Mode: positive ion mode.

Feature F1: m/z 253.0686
253.0686 100 precursor
139.0367 59 C5H8NaO3+
136.0619 51
235.0581 14 C10H12NaO5+ (loss of H2O)
144.0656 7
137.0211 7 C5H6NaO3+
97.0259 6 C3H6NaO2+
120.0575 4
123.1168 3
137.0654 3
208.0638 3
161.0208 3 C7H6NaO3+ (loss of C3H8O3)
117.0548 2
225.0054 2
Interpretation: C10H14NaO6+; most likely C10H14O6 as [M+Na]+. No structure assigned. RT 0.3 min.

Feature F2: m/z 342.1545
214.1075 100 C10H16NO4+
342.1549 29 precursor
156.0655 24 C7H10NO3+
168.1020 22 C9H14NO2+
99.0442 13 C5H7O2+
172.0969 12 C8H14NO3+
84.0809 7 C5H10N+
116.0707 7 C5H10NO2+
130.0500 7 C5H8NO3+
215.1110 7
186.1126 6 C9H16NO3+
70.0653 6 C4H8N+
128.0707 6 C6H10NO2+
57.0338 6 C3H5O+
Interpretation: The ion is C16H24NO7+. RT 0.5 min.

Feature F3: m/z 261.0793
139.0391 100 C7H7O3+
97.0285 92 C5H5O2+
95.0492 47 C6H7O+
261.0768 45 precursor
135.0442 28 C8H7O2+
107.0492 20 C7H7O+
153.0547 19 C8H9O3+
119.0493 16 C8H7O+
79.0543 15 C6H7+
136.0522 15 C8H8O2+•
121.0285 12 C7H5O2+
179.0704 12 C10H11O3+ (loss of CH6O2S)
113.0598 10 C6H9O2+
93.0336 9 C6H5O+
Interpretation: Ion C11H17O5S+; neutral C11H16O5S, RDBE 4; structure open. RT 0.9 min.

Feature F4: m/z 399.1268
399.1262 100 precursor
205.0687 11 C6H14NaO6+
121.0284 3 C7H5O2+
199.0736 2 C11H12NaO2+
179.0704 2 C10H11O3+
217.0473 2 C10H10NaO4+
57.0703 2 C4H9+
90.9478 2
147.0653 1 C6H11O4+
299.1606 1
101.0964 1 C6H13O+
71.0856 1 C5H11+
55.0547 1 C4H7+
129.0546 1 C6H9O3+
Interpretation: C16H24NaO10+; most likely C16H24O10 as [M+Na]+. No structure assigned. RT 0.9 min.

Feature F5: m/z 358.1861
230.1388 100 C11H20NO4+
99.0441 69 C5H7O2+
184.1333 40 C10H18NO2+
358.1862 17 precursor
86.0964 16 C5H12N+
188.1283 14 C9H18NO3+
71.0493 13 C4H7O+
131.0704 11 C6H11O3+
212.1282 9 C11H18NO3+
231.1421 8
142.1227 8 C8H16NO+
111.0441 7 C6H7O2+
177.0887 7
121.0284 6 C7H5O2+
Interpretation: The ion is C17H28NO7+. RT 1.3 min.

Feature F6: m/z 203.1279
107.0856 100 C8H11+ (loss of C2H8O4)
125.0962 86 C8H13O+ (loss of C2H6O3)
167.1068 52 C10H15O2+ (loss of 2 H2O)
149.0962 47 C10H13O+ (loss of 3 H2O)
121.1013 29 C9H13+ (loss of CH6O4)
81.0700 24 C6H9+
129.0547 23 C6H9O3+ (loss of C4H10O)
79.0543 20 C6H7+
99.0805 18
185.1177 17 C10H17O3+ (loss of H2O)
97.1013 17 C7H13+
131.0856 16 C10H11+ (loss of H8O4)
93.0700 12 C7H9+
125.0599 11 C7H9O2+ (loss of C3H10O2)
Interpretation: Level 3: related to the [M+H]+ ion of 2-[(2R,5S)-5-[(2S)-2-hydroxybutyl]oxolan-2-yl]propanoic acid, CCC(O)CC1CCC(C(C)C(=O)O)O1, with -CH2 (-14.0157 Da). (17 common, 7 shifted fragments) Formula C10H18O4, [M+H]+. The link is tentative. RT 1.3 min.

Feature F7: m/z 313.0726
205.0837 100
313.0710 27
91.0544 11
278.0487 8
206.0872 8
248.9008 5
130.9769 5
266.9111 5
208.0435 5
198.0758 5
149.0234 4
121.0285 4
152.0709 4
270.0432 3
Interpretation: No confident match or formula. RT 1.7 min.

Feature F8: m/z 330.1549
330.1547 100 precursor
256.1180 25 C12H18NO5+ (loss of C3H6O2)
196.0970 18 C10H14NO3+
87.0441 17 C4H7O2+
110.0602 7 C6H8NO+
290.0110 7
286.1646 5 C14H24NO5+ (loss of CO2)
312.1446 5 C15H22NO6+ (loss of H2O)
94.0652 5 C6H8N+
242.1027 5 C11H16NO5+ (loss of C4H8O2)
150.0914 5 C9H12NO+
226.1073 5 C11H16NO4+
266.9948 5
99.0441 5 C5H7O2+
Interpretation: The ion is C15H24NO7+. RT 2.3 min.

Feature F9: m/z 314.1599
200.1282 100 C10H18NO3+
154.1227 84 C9H16NO+
149.0598 54 C9H9O2+
314.1601 43 precursor
130.0863 25 C6H12NO2+
273.0735 25
172.1333 18 C9H18NO2+
102.0914 16 C5H12NO+
268.1546 12 C14H22NO4+ (loss of CH2O2)
84.0808 11 C5H10N+
193.1387 10
97.0285 10 C5H5O2+
101.0599 10 C5H9O2+
118.0862 9 C5H12NO2+
Interpretation: C15H24NO6+; most likely C15H23NO6 as [M+H]+. No structure assigned. RT 2.6 min.

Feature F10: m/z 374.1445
240.0867 100 C11H14NO5+
374.1447 73 precursor
110.0601 35 C6H8NO+
208.0968 23 C11H14NO3+
314.1237 21 C14H20NO7+ (loss of C2H4O2)
85.0285 20 C4H5O2+
300.1070 20 C13H18NO7+ (loss of C3H6O2)
180.0876 20 C6H14NO5+
243.1102 19 C11H17NO5+•
180.1021 19 C10H14NO2+
356.1346 19 C16H22NO8+ (loss of H2O)
95.0491 17 C6H7O+
111.0442 16 C6H7O2+
270.0973 15 C12H16NO6+
Interpretation: C16H24NO9+; most likely C16H23NO9 as [M+H]+. No structure assigned. RT 2.7 min.

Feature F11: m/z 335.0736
335.0740 100 precursor
120.0575 76 C8H8O+•
121.0651 37 C8H9O+
217.0474 22 C10H10NaO4+
95.0492 15 C6H7O+
123.1168 15
123.0441 13 C7H7O2+
142.1228 13
81.0336 13 C5H5O+
141.0159 12 C4H6NaO4+
122.0541 11
260.1284 8
276.1230 8
293.0585 8
Interpretation: C14H16NaO8+; most likely C14H16O8 as [M+Na]+. No structure assigned. RT 3.0 min.

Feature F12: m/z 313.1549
120.0809 100 C8H10N+
166.0864 8 C9H12NO2+
313.1550 6 precursor
121.0843 5
183.0655 3
221.0797 3
151.0731 2
Interpretation: [M+H]+ of C18H20N2O3: Phe-Phe, NC(Cc1ccccc1)C(=O)NC(Cc1ccccc1)C(=O)O, or an isomer much like it. RT 3.1 min.
Chance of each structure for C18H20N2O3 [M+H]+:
Phe-Phe, NC(Cc1ccccc1)C(=O)NC(Cc1ccccc1)C(=O)O 0.94
not listed 0.06

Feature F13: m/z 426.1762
139.0392 100 C7H7O3+
121.0286 97 C7H5O2+
268.1547 61 C14H22NO4+
161.0599 59 C10H9O2+
168.1385 57 C10H18NO+
95.0493 50 C6H7O+
177.0548 50 C10H9O3+
119.0493 47 C8H7O+
151.0732 47
165.0885 47
367.2226 39
179.0705 36 C10H11O3+
282.1703 36 C15H24NO4+
86.0965 32
Interpretation: The ion is C20H28NO9+. RT 3.4 min.

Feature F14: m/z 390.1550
121.0285 100 C7H5O2+
149.0235 82 C8H5O3+
196.0970 30 C10H14NO3+
390.1554 29 precursor
165.0885 22
161.0598 17 C10H9O2+
167.0339 13 C8H7O4+
71.0857 12 C5H11+
276.1234 10 C15H18NO4+
57.0702 10 C4H9+
194.0812 10 C10H12NO3+
136.0759 9 C8H10NO+
177.0548 9 C10H9O3+
151.0729 9
Interpretation: Best ion formula, uncertain: C20H24NO7+. RT 3.5 min.

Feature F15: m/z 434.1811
416.1707 100 C22H26NO7+ (loss of H2O)
434.1799 38 precursor
417.1744 17
288.1233 16 C16H18NO4+
328.1183 16 C18H18NO5+
398.1602 16 C22H24NO6+ (loss of 2 H2O)
120.0810 11 C8H10N+
346.1291 9 C18H20NO6+ (loss of C4H8O2)
101.0599 8 C5H9O2+
190.1226 7 C12H16NO+
163.0388 7 C9H7O3+
111.0441 7 C6H7O2+
121.0285 7 C7H5O2+
97.0285 6 C5H5O2+
Interpretation: C22H28NO8+; most likely C22H27NO8 as [M+H]+. No structure assigned. RT 3.7 min.

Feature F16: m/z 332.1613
70.0653 100 C4H8N+
332.1600 36 precursor
172.0969 23 C8H14NO3+
287.1392 21 C16H19N2O3+ (loss of CH3NO)
186.1125 16 C9H16NO3+
139.0866 14 C7H11N2O+
149.0599 8 C9H9O2+
315.1337 7 C17H19N2O4+ (loss of NH3)
167.0819 6 C8H11N2O2+
255.1135 5 C15H15N2O2+ (loss of C2H7NO2)
291.1199 4
218.0812 4
297.1233 3
86.0965 3
Interpretation: C17H22N3O4+; most likely C17H21N3O4 as [M+H]+. No structure assigned. RT 3.7 min.
Chance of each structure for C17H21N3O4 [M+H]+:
C=C(NC(=O)C1CCCN1)C(=O)NC(Cc1ccccc1)C(=O)O (in silico) 0.11
not listed 0.89

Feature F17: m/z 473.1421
295.0789 100 C12H16NaO7+
473.1420 92 precursor
235.0579 35 C10H12NaO5+
219.0630 12 C10H12NaO4+
97.0261 12 C3H6NaO2+
277.0682 9 C12H14NaO6+
413.1209 8 C20H22NaO8+ (loss of C2H4O2)
217.0475 8 C10H10NaO4+
272.0813 7
296.0822 7
433.1651 7
119.0493 5 C8H7O+
161.0211 5 C7H6NaO3+
86.0965 3
Interpretation: C22H26NaO10+; most likely C22H26O10 as [M+Na]+. No structure assigned. RT 3.9 min.

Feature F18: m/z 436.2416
436.2419 100 precursor
319.1629 47 C15H24N2NaO4+
184.0971 17 C9H14NO3+
119.0856 11 C9H11+
224.0896 10 C9H15NNaO4+
156.1021 8 C8H14NO2+
299.0700 6
364.2205 6 C17H31N3NaO4+ (loss of C3H4O2)
247.1430 5
337.1739 5 C15H26N2NaO5+ (loss of C5H9NO)
278.1388 5 C15H20NO4+
206.0791 4 C9H13NNaO3+
291.1723 4
320.1666 4
Interpretation: C20H35N3NaO6+; most likely C20H35N3O6 as [M+Na]+. No structure assigned. RT 4.0 min.

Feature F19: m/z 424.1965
153.0546 100 C8H9O3+
198.1126 63 C10H16NO3+
392.1704 32 C20H26NO7+ (loss of CH4O)
177.0547 27 C10H9O3+
314.1386 24 C18H20NO4+
282.1700 20 C15H24NO4+
221.0923 20
236.1281 18 C13H18NO3+
332.1493 16 C18H22NO5+ (loss of C3H8O3)
151.0391 15 C8H7O3+
86.0964 14 C5H12N+
195.0652 13 C10H11O4+
125.0597 13 C7H9O2+
121.0284 12 C7H5O2+
Interpretation: The ion is C21H30NO8+. RT 4.1 min.

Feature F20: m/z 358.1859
196.0946 100
358.1856 63 precursor
224.1283 59 C12H18NO3+
150.0915 47 C9H12NO+
177.0885 26
207.0991 14
298.1651 14 C15H24NO5+ (loss of C2H4O2)
202.0841 13
197.0981 12
243.1100 12 C11H17NO5+•
314.1958 12 C16H28NO5+ (loss of CO2)
330.1910 11 C16H28NO6+ (loss of CO)
254.1386 11 C13H20NO4+
86.0965 10 C5H12N+
Interpretation: Best ion formula, uncertain: C17H28NO7+. RT 4.4 min.

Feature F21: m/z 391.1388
121.0285 100 C7H5O2+
119.0493 60 C8H7O+
149.0234 56 C8H5O3+
161.0598 33 C10H9O2+
99.0441 32 C5H7O2+
95.0492 27 C6H7O+
105.0700 27 C8H9+
177.0547 25 C10H9O3+
123.0805 24 C8H11O+
133.0649 23 C9H9O+
179.0704 19 C10H11O3+
93.0700 18 C7H9+
91.0543 17 C7H7+
79.0543 14 C6H7+
Interpretation: The ion is C20H23O8+. RT 4.7 min.

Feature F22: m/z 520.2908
502.2801 100 C28H40NO7+ (loss of H2O)
484.2693 49 C28H38NO6+ (loss of 2 H2O)
288.1232 46 C16H18NO4+
520.2908 37 precursor
95.0856 23 C7H11+
466.2587 20 C28H36NO5+ (loss of 3 H2O)
503.2838 15
81.0700 12 C6H9+
190.1227 12 C12H16NO+
396.2169 11
485.2726 8
218.0812 8 C12H12NO3+
200.0708 7 C12H10NO2+
414.2276 7 C24H32NO5+
Interpretation: Best ion formula, uncertain: C28H42NO8+. RT 4.8 min.

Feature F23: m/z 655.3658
493.3137 100 C26H46NaO7+
655.3680 74 precursor
431.3130 22 C25H44NaO4+
475.3032 17 C26H44NaO6+
185.0422 16 C6H10NaO5+
494.3172 15
413.3038 4 C25H42NaO3+
349.2716 4
432.3158 3
476.3066 3
457.2928 3
278.2487 2
609.3022 2
Interpretation: C32H56NaO12+; most likely C32H56O12 as [M+Na]+. No structure assigned. RT 5.0 min.

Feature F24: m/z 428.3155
428.3164 100 precursor
369.2785 43 C25H37O2+ (loss of C2H5NO)
351.2681 18 C25H35O+ (loss of C2H7NO2)
81.0689 8
370.2820 8
95.0844 7
121.1012 6 C9H13+
301.2162 6 C20H29O2+
107.0856 6 C8H11+
161.1326 6 C12H17+
119.0855 5 C9H11+
147.1169 5 C11H15+
93.0688 5
214.1074 5
Interpretation: The ion is C27H42NO3+. RT 5.7 min.

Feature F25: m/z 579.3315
121.0285 100 C7H5O2+
367.2630 46 C25H35O2+
349.2525 29 C25H33O+
385.2737 21 C25H37O3+
213.1276 17 C15H17O+
99.0441 17 C5H7O2+
177.0547 10 C10H9O3+
95.0856 10 C7H11+
107.0856 10 C8H11+
135.1169 9 C10H15+
185.1326 8 C14H17+
109.1013 8 C8H13+
231.1381 7 C15H19O2+
81.0700 7 C6H9+
Interpretation: Best ion formula, uncertain: C35H47O7+. RT 6.5 min.

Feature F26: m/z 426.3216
91.0543 100 C7H7+
95.0492 59 C6H7O+
155.0703 46 C8H11O3+
81.0700 42 C6H9+
95.0856 37 C7H11+
123.1169 36 C9H15+
214.1075 32 C10H16NO4+
81.0336 29 C5H5O+
67.0544 29 C5H7+
109.1013 25 C8H13+
367.2630 24
349.2525 19
135.1169 18 C10H15+
139.0391 17 C7H7O3+
Interpretation: The ion is C24H44NO5+. RT 6.7 min.

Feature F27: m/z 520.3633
520.3636 100 precursor
126.0914 76 C7H12NO+
144.1020 57 C7H14NO2+
406.3315 43 C25H44NO3+
307.2630 41 C20H35O2+
240.1231 24 C12H18NO4+
81.0700 17 C6H9+
95.0856 15 C7H11+
74.0601 13 C3H8NO+
67.0544 11 C5H7+
109.1013 8 C8H13+
101.0599 7 C5H9O2+
407.3345 6
69.0700 6 C5H9+
Interpretation: The ion is C30H50NO6+. RT 7.0 min.

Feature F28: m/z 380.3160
72.0809 100 C4H10N+
118.0863 89 C5H12NO2+
168.1020 49
213.1640 28
69.0700 16 C5H9+
225.1639 11
81.0700 9 C6H9+
95.0856 9 C7H11+
143.0855 9
380.3120 7 precursor
67.0544 6 C5H7+
334.3106 6 C22H40NO+ (loss of CH2O2)
83.0856 6 C6H11+
57.0703 6 C4H9+
Interpretation: Tentative: FA 18:2 amide of norvaline (C23H41NO3, [M+H]+). The spectrum does not separate it from FA 18:2 amide of valine. RT 7.8 min.

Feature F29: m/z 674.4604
267.1230 100 C14H19O5+
323.1854 92 C18H27O5+
527.3007 36
415.1748 33
471.2382 28
184.0734 25 C9H12O4+•
489.2480 23 C27H37O8+
433.1857 23 C23H29O8+
163.1117 21 C11H15O+
138.0915 20
512.4315 17 C30H58NO5+
219.1745 13 C15H23O+
149.0598 12 C9H9O2+
83.0492 11 C5H7O+
Interpretation: The ion is C39H64NO8+. Class: Benzene and substituted derivatives. RT 8.1 min.

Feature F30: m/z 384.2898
384.2900 100 precursor
224.1644 64 C13H22NO2+
182.1176 28 C10H16NO2+
170.1176 10 C9H16NO2+
97.0648 6 C6H9O+
125.0961 6 C8H13O+
225.1678 5
193.1224 4 C12H17O2+
124.1121 4 C8H14N+
168.1019 4 C9H14NO2+
196.1332 4 C11H18NO2+
119.0855 4 C9H11+
100.1121 3 C6H14N+
203.1796 3 C15H23+
Interpretation: The ion is best explained as C25H38NO2+. RT 8.3 min.

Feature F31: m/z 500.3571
153.0547 100 C8H9O3+
121.0285 40 C7H5O2+
177.0547 21 C10H9O3+
139.0391 18 C7H7O3+
99.0441 13 C5H7O2+
195.0654 12 C10H11O4+
123.0441 8 C7H7O2+
151.0391 8 C8H7O3+
125.0598 6 C7H9O2+
195.0991 6
131.0704 6 C6H11O3+
109.0285 5 C6H5O2+
149.0598 5 C9H9O2+
154.0580 5
Interpretation: C27H50NO7+; most likely C27H46O7 as [M+NH4]+. No structure assigned. RT 8.5 min.

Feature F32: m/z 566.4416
531.4047 100 C33H55O5+ (loss of H2O + NH3)
337.2736 76 C21H37O3+
269.1748 75 C15H25O4+
182.1541 60 C11H20NO+
81.0699 54 C6H9+
67.0544 41 C5H7+
149.1325 40 C11H17+
95.0856 34 C7H11+
183.1575 30
93.0699 27 C7H9+
311.2943 20 C20H39O2+
107.0856 20 C8H11+
532.4080 19
121.1013 18 C9H13+
Interpretation: The ion is C33H60NO6+. RT 9.2 min.

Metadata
Organism or sample type: Alternaria
Acquired on: Q Exactive
Study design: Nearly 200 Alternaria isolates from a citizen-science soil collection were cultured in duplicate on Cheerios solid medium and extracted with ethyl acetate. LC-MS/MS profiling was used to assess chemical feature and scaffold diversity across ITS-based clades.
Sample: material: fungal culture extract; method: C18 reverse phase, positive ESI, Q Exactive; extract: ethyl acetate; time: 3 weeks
Data set: Chemical and Genetic Fungal Diversity
